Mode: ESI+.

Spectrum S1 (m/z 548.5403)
[236.2380,13] (C16H30N+)
[237.2422,3]
[252.2691,11] (C17H34N+)
[253.2758,2]
[264.2693,100] (C18H34N+)
[265.2718,18]
[282.2793,17] (C18H36NO+)
[283.2815,3]
[284.2929,2]
[548.5388,3] (C36H70NO2+ precursor)
Call: Lipid: Cer 18:1;O2/18:0 (C36H71NO3, [M+H-H2O]+). RT = 11.4 min

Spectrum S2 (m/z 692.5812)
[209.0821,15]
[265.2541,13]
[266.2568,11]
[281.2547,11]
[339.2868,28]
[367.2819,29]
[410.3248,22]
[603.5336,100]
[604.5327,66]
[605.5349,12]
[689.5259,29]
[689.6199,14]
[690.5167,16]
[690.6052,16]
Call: No confident match or formula. RT = 11.4 min

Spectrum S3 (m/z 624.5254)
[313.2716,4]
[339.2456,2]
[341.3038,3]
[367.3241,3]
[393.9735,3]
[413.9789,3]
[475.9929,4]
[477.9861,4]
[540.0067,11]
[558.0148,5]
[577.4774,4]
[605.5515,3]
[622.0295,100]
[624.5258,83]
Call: No annotation. RT = 11.5 min

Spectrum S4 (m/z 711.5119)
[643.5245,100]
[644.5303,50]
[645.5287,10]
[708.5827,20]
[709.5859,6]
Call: No confident match or formula. RT = 11.7 min

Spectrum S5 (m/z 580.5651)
[236.2368,28]
[238.2521,12]
[250.2528,100] (C17H32N+)
[251.2555,14]
[252.2685,9] (C17H34N+)
[264.2689,93] (C18H34N+)
[265.2724,24]
[268.2640,21] (C17H34NO+)
[278.2834,45]
[279.2857,8]
[282.2806,20] (C18H36NO+)
[296.2945,8] (C19H38NO+)
[562.5582,10] (C37H72NO2+ loss of H2O)
[578.6578,11]
Call: Cer 37:1;O2, C37H73NO3, [M+H]+; ceramide by its class-specific fragments. Only the total of carbons and double bonds is known. RT = 11.9 min

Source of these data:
Organism or sample type: Homo sapiens
MS platform: maXis
Treatment: before tooth brushing
Material: saliva
Extract: methanol
Time: time point 1
Data set: SEED - Saliva Metabolomics
